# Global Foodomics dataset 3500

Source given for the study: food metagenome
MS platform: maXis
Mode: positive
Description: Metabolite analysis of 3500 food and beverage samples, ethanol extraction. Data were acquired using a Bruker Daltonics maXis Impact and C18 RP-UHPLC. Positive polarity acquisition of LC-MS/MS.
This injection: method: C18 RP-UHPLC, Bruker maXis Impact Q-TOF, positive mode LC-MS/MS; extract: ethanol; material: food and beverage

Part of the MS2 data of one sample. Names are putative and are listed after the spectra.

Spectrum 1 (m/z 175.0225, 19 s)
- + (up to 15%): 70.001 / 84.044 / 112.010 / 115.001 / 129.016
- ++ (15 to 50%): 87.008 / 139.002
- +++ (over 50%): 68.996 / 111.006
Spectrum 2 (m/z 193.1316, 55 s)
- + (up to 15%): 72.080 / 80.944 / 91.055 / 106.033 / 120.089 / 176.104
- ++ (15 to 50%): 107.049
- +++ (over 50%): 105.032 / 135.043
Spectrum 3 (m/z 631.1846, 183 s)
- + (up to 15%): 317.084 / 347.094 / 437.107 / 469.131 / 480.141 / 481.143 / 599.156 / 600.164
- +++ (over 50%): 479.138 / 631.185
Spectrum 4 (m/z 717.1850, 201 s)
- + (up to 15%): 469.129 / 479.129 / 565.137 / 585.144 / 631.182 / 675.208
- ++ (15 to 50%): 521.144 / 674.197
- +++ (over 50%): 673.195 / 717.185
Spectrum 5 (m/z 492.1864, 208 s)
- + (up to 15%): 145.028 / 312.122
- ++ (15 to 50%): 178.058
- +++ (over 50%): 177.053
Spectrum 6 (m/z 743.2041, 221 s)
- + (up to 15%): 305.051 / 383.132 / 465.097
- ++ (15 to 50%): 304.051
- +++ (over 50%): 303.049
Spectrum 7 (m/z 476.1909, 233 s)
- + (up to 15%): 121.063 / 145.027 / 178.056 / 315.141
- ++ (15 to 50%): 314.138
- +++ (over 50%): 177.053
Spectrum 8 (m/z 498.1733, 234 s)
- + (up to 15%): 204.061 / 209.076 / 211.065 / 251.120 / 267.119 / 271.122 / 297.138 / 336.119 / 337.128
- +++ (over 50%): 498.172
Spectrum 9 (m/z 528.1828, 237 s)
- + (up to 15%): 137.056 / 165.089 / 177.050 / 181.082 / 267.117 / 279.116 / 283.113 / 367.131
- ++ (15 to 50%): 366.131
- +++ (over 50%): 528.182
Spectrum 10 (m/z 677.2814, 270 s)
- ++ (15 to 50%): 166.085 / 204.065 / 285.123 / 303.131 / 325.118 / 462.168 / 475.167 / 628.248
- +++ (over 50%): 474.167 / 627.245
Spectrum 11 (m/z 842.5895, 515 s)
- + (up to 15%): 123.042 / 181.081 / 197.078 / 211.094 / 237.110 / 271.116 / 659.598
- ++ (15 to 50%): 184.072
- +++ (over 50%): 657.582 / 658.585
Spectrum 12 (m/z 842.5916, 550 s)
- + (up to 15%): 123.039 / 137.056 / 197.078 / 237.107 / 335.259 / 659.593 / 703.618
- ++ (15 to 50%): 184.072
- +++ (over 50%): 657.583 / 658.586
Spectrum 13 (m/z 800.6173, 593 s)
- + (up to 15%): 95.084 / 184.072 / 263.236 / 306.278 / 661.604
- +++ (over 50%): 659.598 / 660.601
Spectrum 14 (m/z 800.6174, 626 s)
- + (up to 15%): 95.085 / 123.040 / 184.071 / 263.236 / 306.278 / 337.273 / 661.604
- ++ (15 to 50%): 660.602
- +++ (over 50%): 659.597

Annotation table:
1 (175.0225): Composition C6H7O6+; not identified further. Class: Carboxylic acids and derivatives.
2 (193.1316): C11H17N2O+; most likely C11H16N2O as [M+H]+. No structure assigned.
Structure candidates for C11H16N2O [M+H]+, most likely first: Aminobutyl benzamide, NCCCCNC(=O)c1ccccc1: 27% | not listed: 73%
3 (631.1846): C25H36NaO17+; most likely C25H36O17 as [M+Na]+. No structure assigned.
4 (717.1850): C28H38NaO20+; most likely C28H38O20 as [M+Na]+. No structure assigned.
5 (492.1864): C24H30NO10+; most likely C24H29NO10 as [M+H]+. No structure assigned.
6 (743.2041): Composition C32H39O20+; not identified further. Class: Flavonoids.
7 (476.1909): C24H30NO9+; most likely C24H29NO9 as [M+H]+. No structure assigned.
Structure candidates for C24H29NO9 [M+H]+, most likely first: COc1cc(C=CC(=O)NCCc2ccc(O)cc2)ccc1OC1OC(CO)C(O)C(O)C1O: 47% | N-feruloyl tyramine-4-O-glucoside, COc1cc(C=CC(=O)NCCc2ccc(OC3OC(CO)C(O)C(O)C3O)cc2)ccc1O: 30% | not listed: 23%
8 (498.1733): C24H29NNaO9+; most likely C24H29NO9 as [M+Na]+. No structure assigned. Class: Organooxygen compounds. This ion alone may not settle the call.
9 (528.1828): C25H31NNaO10+; most likely C25H31NO10 as [M+Na]+. No structure assigned. Class: Organooxygen compounds. This ion alone may not settle the call.
10 (677.2814): C35H41N4O10+; most likely C35H40N4O10 as [M+H]+. No structure assigned. Class: Tetrapyrroles and derivatives.
Structure candidates for C35H40N4O10 [M+H]+, most likely first: Ep-PxB-3, COC(=O)C1C(=O)c2c([nH]c(Cc3[nH]c(C=O)c(C)c3CCO)c2C)C1c1[nH]c(C=C2NC(=O)C(C(O)CO)=C2C)c(C)c1CCC(=O)O (in silico): 11% | not listed: 89%
11 (842.5895): Fragments are those of a phosphatidylserine. Mass fits PS 40:3, C46H84NO10P, as [M+H]+. Sum composition; the individual chains are not resolved.
12 (842.5916): Fragments are those of a phosphatidylserine. Mass fits PS 40:3, C46H84NO10P, as [M+H]+. Sum composition; the individual chains are not resolved.
13 (800.6173): [M+H]+ of PE 40:2, C45H86NO8P (rule-based lipid annotation). Only the total of carbons and double bonds is known.
14 (800.6174): PE 40:2, C45H86NO8P, [M+H]+; phosphatidylethanolamine by its class-specific fragments.
